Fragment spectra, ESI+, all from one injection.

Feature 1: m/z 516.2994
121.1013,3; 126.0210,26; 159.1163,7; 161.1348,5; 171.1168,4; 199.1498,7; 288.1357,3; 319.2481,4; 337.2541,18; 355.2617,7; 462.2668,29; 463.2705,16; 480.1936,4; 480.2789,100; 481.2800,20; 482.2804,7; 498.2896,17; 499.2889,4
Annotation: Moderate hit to taurohyocholic acid, C(CC(=O)NCCS(=O)(=O)O)C(C)C1CCC2C3C(O)C(O)C4CC(O)CCC4(C)C3CCC12C; C26H45NO7S as [M+H]+. The formula is firmer than the structure. (Lipids and lipid-like molecules > Steroids and steroid derivatives). RT = 213 s.
Fragment ions: m/z 498.2896 C26H44NO6S+; m/z 480.2789 C26H42NO5S+; m/z 463.2705 C23H43O7S+; m/z 462.2668 C26H40NO4S+; m/z 355.2617 C24H35O2+; m/z 126.0210 C2H8NO3S+

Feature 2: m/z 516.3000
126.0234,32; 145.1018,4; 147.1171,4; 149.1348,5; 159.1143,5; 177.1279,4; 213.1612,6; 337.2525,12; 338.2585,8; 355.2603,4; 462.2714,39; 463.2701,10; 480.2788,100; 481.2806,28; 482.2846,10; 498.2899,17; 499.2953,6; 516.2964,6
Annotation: [M+H]+ of C26H45NO7S: taurohyocholic acid, CC(CCC(=O)NCCS(=O)(=O)O)C1CCC2C3C(O)C(O)C4CC(O)CCC4(C)C3CCC12C, or an isomer much like it. Likely class: Steroids and steroid derivatives. Confidence 0.94. RT = 214 s.
Fragment ions: m/z 516.2964 C26H46NO7S+ precursor; m/z 498.2899 C26H44NO6S+; m/z 480.2788 C26H42NO5S+; m/z 463.2701 C23H43O7S+; m/z 337.2525 C24H33O+; m/z 177.1279 C12H17O+
Candidates for C26H45NO7S [M+H]+, with the chance of each: taurohyocholic acid, CC(CCC(=O)NCCS(=O)(=O)O)C1CCC2C3C(O)C(O)C4CC(O)CCC4(C)C3CCC12C, p=0.30; CC(CCC(=O)NCCS(=O)(=O)O)C1CCC2C3CC(O)C4CC(O)CCC4(C)C3CC(O)C12C, p=0.07; CC(CCC(=O)NCCS(=O)(=O)O)C1CCC2C3(O)CCC4CC(O)CCC4(C)C3CC(O)C12C, p=0.05; other, p=0.58

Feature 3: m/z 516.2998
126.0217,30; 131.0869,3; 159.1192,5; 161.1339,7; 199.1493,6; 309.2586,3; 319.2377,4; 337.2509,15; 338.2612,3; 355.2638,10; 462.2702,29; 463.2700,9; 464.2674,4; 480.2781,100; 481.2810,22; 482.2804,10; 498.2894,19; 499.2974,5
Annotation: Formula C26H45NO7S, ion [M+H]+. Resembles taurohyocholic acid (CC(CCC(=O)NCCS(=O)(=O)O)C1CCC2C3C(O)C(O)C4CC(O)CCC4(C)C3CCC12C) but not peak for peak; possibly an isomer. Belongs to Lipids and lipid-like molecules / Steroids and steroid derivatives. RT = 219 s.
Fragment ions: m/z 498.2894 C26H44NO6S+; m/z 480.2781 C26H42NO5S+; m/z 464.2674 C22H42NO7S+; m/z 463.2700 C23H43O7S+; m/z 355.2638 C24H35O2+; m/z 337.2509 C24H33O+; m/z 126.0217 C2H8NO3S+

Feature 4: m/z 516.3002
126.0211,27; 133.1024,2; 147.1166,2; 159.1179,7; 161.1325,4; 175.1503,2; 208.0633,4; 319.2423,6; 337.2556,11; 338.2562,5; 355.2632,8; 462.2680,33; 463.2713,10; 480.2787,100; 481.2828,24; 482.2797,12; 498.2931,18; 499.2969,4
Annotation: Neutral formula C26H45NO7S ([M+H]+); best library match taurohyocholic acid, SMILES CC(CCC(=O)NCCS(=O)(=O)O)C1CCC2C3C(O)C(O)C4CC(O)CCC4(C)C3CCC12C. Compound class: Lipids and lipid-like molecules / Steroids and steroid derivatives. RT = 221 s.
Fragment ions: m/z 480.2787 C26H42NO5S+; m/z 462.2680 C26H40NO4S+; m/z 355.2632 C24H35O2+; m/z 337.2556 C21H37OS+; m/z 319.2423 C24H31+; m/z 126.0211 C2H8NO3S+

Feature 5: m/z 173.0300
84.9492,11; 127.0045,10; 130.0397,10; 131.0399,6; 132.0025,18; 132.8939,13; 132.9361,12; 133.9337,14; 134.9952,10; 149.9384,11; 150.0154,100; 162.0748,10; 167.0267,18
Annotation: Not annotated. RT = 230 s

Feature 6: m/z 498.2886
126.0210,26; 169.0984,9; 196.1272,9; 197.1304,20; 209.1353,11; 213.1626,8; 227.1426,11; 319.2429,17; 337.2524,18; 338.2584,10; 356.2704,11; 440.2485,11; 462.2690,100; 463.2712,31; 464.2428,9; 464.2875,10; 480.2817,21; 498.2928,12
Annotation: Ion formula C26H44NO6S+; adduct and structure open. Likely class: Steroids and steroid derivatives. Confidence 1.00. RT = 255 s.
Fragment ions: m/z 498.2928 C26H44NO6S+ precursor; m/z 462.2690 C26H40NO4S+; m/z 440.2485 C23H38NO5S+; m/z 356.2704 C24H36O2+•; m/z 337.2524 C24H33O+; m/z 319.2429 C24H31+; m/z 227.1426 C16H19O+; m/z 213.1626 C16H21+; m/z 209.1353 C13H21S+; m/z 126.0210 C2H8NO3S+

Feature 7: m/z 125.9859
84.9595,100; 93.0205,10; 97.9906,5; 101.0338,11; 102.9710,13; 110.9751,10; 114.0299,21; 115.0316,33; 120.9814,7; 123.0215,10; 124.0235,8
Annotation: Unassigned. RT = 289 s

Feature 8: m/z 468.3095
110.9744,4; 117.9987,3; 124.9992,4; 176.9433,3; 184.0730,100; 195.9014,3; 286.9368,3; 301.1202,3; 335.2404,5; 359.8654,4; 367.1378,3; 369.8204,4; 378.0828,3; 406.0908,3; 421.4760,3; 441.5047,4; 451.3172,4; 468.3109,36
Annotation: Ion formula C22H47NO7P+; adduct and structure open. Likely class: Glycerophospholipids. Confidence 0.99. RT = 374 s.
Fragment ions: m/z 468.3109 C22H47NO7P+ precursor; m/z 184.0730 C5H15NO4P+

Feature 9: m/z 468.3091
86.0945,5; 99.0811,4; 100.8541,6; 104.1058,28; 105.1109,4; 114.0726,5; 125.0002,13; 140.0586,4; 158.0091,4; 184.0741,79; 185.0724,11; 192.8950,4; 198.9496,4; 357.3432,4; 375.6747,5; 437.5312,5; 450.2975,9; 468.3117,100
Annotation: Fragments are those of a lysophosphatidylcholine. Mass fits LPC 14:0, C22H46NO7P, as [M+H]+. RT = 381 s.
Fragment ions: m/z 468.3117 C22H47NO7P+ precursor; m/z 450.2975 C22H45NO6P+; m/z 184.0741 C5H15NO4P+; m/z 125.0002 C2H6O4P+; m/z 99.0811 C6H11O+

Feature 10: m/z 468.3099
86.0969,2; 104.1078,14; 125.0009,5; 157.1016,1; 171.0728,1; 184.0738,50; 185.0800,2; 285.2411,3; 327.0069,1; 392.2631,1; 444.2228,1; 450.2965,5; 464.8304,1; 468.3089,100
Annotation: LPC 14:0, C22H46NO7P, [M+H]+; lysophosphatidylcholine by its class-specific fragments. RT = 382 s.
Fragment ions: m/z 468.3089 C22H47NO7P+ precursor; m/z 450.2965 C22H45NO6P+; m/z 285.2411 C17H33O3+; m/z 184.0738 C5H15NO4P+; m/z 104.1078 C5H14NO+

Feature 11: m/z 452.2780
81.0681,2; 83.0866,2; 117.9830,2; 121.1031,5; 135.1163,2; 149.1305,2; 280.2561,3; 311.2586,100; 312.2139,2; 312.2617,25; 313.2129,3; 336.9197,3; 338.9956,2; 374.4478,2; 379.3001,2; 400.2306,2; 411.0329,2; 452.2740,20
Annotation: LPE 16:1, C21H42NO7P, [M+H]+; lysophosphatidylethanolamine by its class-specific fragments. The chain is known only by its carbons and double bonds. RT = 386 s.
Fragment ions: m/z 452.2740 C21H43NO7P+ precursor; m/z 311.2586 C19H35O3+

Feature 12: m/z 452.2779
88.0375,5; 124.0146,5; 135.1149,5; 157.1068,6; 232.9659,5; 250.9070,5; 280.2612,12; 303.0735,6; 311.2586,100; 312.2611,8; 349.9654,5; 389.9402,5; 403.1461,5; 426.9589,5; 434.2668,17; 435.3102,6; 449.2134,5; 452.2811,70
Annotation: LPE 16:1, C21H42NO7P, [M+H]+; lysophosphatidylethanolamine by its class-specific fragments. RT = 393 s.
Fragment ions: m/z 452.2811 C21H43NO7P+ precursor; m/z 434.2668 C21H41NO6P+; m/z 311.2586 C19H35O3+

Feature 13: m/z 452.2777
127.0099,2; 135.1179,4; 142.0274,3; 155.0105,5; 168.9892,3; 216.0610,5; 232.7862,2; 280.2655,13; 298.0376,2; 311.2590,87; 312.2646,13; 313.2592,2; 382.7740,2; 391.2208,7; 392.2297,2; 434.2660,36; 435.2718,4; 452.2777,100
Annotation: Lipid: LPE 16:1 (C21H42NO7P, [M+H]+). RT = 394 s.
Fragment ions: m/z 452.2777 C21H43NO7P+ precursor; m/z 434.2660 C21H41NO6P+; m/z 311.2590 C19H35O3+; m/z 155.0105 C3H8O5P+

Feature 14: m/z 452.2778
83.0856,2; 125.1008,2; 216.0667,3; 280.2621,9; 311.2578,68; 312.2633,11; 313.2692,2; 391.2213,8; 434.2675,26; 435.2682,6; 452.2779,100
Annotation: lysophosphatidylethanolamine; LPE 16:1; C21H42NO7P; [M+H]+. The chain is known only by its carbons and double bonds. RT = 395 s.
Fragment ions: m/z 452.2779 C21H43NO7P+ precursor; m/z 434.2675 C21H41NO6P+; m/z 311.2578 C19H35O3+; m/z 280.2621 C18H34NO+

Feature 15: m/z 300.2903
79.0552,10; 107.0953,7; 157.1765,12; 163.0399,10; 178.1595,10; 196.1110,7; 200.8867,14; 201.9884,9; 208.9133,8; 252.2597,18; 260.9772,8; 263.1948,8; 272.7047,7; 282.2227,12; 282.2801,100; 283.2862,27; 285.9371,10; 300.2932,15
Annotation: Ion formula C18H38NO2+; adduct and structure open. Confidence 1.00. RT = 396 s.
Fragment ions: m/z 282.2801 C18H36NO+; m/z 79.0552 C6H7+

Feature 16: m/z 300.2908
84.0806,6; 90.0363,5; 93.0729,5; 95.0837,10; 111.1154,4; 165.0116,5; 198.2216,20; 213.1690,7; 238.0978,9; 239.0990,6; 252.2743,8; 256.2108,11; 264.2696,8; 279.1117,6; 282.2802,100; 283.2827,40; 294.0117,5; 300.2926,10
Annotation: Ion formula C18H38NO2+; adduct and structure open. Confidence 0.99. RT = 402 s.
Fragment ions: m/z 300.2926 C18H38NO2+ precursor; m/z 282.2802 C18H36NO+; m/z 264.2696 C18H34N+; m/z 198.2216 C13H28N+; m/z 84.0806 C5H10N+

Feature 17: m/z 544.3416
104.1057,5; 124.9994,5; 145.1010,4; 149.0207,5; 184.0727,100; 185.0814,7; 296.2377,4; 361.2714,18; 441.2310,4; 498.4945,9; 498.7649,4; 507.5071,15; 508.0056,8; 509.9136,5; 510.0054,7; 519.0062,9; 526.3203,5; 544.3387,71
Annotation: Lipid: LPC 20:4 (C28H50NO7P, [M+H]+). RT = 413 s.
Fragment ions: m/z 544.3387 C28H51NO7P+ precursor; m/z 296.2377 C21H30N+; m/z 185.0814 C9H13O4+; m/z 184.0727 C5H15NO4P+; m/z 124.9994 C2H6O4P+

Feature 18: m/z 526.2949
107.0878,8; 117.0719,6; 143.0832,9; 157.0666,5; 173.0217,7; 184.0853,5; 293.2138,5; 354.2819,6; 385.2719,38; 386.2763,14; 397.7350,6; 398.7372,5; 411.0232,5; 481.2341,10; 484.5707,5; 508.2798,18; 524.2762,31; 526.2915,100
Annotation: LPE 22:6, C27H44NO7P, [M+H]+; lysophosphatidylethanolamine by its class-specific fragments. RT = 415 s.
Fragment ions: m/z 526.2915 C27H45NO7P+ precursor; m/z 508.2798 C27H43NO6P+; m/z 481.2341 C25H38O7P+; m/z 293.2138 C21H27N+•; m/z 173.0217 C3H10O6P+

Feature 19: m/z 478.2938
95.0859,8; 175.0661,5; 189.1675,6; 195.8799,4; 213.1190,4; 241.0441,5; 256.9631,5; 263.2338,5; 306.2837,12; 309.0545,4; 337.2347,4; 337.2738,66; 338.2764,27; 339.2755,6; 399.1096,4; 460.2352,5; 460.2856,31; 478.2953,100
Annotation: Level 3: LPE 18:2 | C23H44NO7P | [M+H]+. RT = 416 s.
Fragment ions: m/z 478.2953 C23H45NO7P+ precursor; m/z 337.2738 C21H37O3+; m/z 95.0859 C7H11+

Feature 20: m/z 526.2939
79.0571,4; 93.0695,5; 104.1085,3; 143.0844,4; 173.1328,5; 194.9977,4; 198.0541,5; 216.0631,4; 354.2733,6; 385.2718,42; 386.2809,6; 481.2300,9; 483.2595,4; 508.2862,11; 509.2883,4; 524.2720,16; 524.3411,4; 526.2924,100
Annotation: Level 3: LPE 22:6 | C27H44NO7P | [M+H]+. RT = 417 s.
Fragment ions: m/z 526.2924 C27H45NO7P+ precursor; m/z 386.2809 C21H41NO3P+; m/z 216.0631 C5H15NO6P+; m/z 198.0541 C12H8NO2+; m/z 173.1328 C13H17+; m/z 143.0844 C11H11+; m/z 93.0695 C7H9+

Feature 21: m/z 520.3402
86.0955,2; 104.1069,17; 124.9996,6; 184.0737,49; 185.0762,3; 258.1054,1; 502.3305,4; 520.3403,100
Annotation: [M+H]+ of LPC 18:2, C26H50NO7P (rule-based lipid annotation). RT = 418 s.
Fragment ions: m/z 520.3403 C26H51NO7P+ precursor; m/z 502.3305 C26H49NO6P+; m/z 184.0737 C5H15NO4P+; m/z 124.9996 C2H6O4P+; m/z 104.1069 C5H14NO+

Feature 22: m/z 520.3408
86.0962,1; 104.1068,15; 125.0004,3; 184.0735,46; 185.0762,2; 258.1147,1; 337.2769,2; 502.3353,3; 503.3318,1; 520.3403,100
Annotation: Fragments are those of a lysophosphatidylcholine. Mass fits LPC 18:2, C26H50NO7P, as [M+H]+. RT = 419 s.
Fragment ions: m/z 520.3403 C26H51NO7P+ precursor; m/z 184.0735 C5H15NO4P+; m/z 125.0004 C2H6O4P+; m/z 104.1068 C5H14NO+

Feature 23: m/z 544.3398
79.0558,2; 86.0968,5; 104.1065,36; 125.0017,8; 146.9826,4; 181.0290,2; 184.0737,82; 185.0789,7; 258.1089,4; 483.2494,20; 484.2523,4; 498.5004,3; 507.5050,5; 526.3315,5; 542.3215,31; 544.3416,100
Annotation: Lipid LPC 20:4 (C28H50NO7P, [M+H]+); chains and positions are not fixed. Confidence 0.92. RT = 419 s.
Fragment ions: m/z 544.3416 C28H51NO7P+ precursor; m/z 526.3315 C28H49NO6P+; m/z 258.1089 C8H21NO6P+; m/z 184.0737 C5H15NO4P+; m/z 104.1065 C5H14NO+; m/z 86.0968 C5H12N+

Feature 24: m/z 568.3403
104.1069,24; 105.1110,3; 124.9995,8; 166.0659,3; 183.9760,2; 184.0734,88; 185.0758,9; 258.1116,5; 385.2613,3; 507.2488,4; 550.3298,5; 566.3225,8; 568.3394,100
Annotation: Lipid: LPC 22:6 (C30H50NO7P, [M+H]+). RT = 419 s.
Fragment ions: m/z 568.3394 C30H51NO7P+ precursor; m/z 550.3298 C30H49NO6P+; m/z 258.1116 C15H16NO3+; m/z 184.0734 C5H15NO4P+; m/z 124.9995 C2H6O4P+; m/z 104.1069 C5H14NO+

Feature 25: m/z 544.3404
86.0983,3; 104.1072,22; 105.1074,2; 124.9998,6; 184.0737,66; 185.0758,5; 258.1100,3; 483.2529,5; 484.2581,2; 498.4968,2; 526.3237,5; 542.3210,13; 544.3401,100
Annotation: [M+H]+ of LPC 20:4, C28H50NO7P (rule-based lipid annotation). RT = 420 s.
Fragment ions: m/z 544.3401 C28H51NO7P+ precursor; m/z 184.0737 C5H15NO4P+; m/z 124.9998 C2H6O4P+; m/z 104.1072 C5H14NO+

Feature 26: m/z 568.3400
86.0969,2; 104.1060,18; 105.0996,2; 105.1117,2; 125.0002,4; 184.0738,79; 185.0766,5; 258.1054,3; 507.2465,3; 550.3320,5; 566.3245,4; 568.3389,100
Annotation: Level 3: LPC 22:6 | C30H50NO7P | [M+H]+. RT = 421 s.
Fragment ions: m/z 568.3389 C30H51NO7P+ precursor; m/z 184.0738 C5H15NO4P+; m/z 125.0002 C2H6O4P+; m/z 104.1060 C5H14NO+

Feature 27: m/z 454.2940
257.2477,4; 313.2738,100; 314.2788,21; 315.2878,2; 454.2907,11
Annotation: LPE 16:0, C21H44NO7P, [M+H]+; lysophosphatidylethanolamine by its class-specific fragments. Branching and the place of the chain on the backbone are not determined. RT = 421 s.
Fragment ions: m/z 454.2907 C21H45NO7P+ precursor; m/z 313.2738 C19H37O3+

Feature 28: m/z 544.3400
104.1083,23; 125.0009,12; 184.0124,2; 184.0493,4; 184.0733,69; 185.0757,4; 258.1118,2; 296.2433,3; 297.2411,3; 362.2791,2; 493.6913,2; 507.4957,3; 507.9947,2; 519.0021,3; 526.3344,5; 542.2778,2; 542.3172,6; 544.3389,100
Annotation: LPC 20:4, C28H50NO7P, [M+H]+; lysophosphatidylcholine by its class-specific fragments. RT = 421 s.
Fragment ions: m/z 544.3389 C28H51NO7P+ precursor; m/z 297.2411 C18H33O3+; m/z 184.0733 C5H15NO4P+

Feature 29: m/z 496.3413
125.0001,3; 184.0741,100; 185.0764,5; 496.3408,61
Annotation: Ion formula C24H51NO7P+; adduct and structure open. Likely class: Glycerophospholipids. Confidence 0.99. RT = 425 s.
Fragment ions: m/z 496.3408 C24H51NO7P+ precursor; m/z 184.0741 C5H15NO4P+

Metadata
Organism or sample type: Mus musculus
Acquired on: maXis
Material: fetal intestine
Project: CalTech murine model autism study
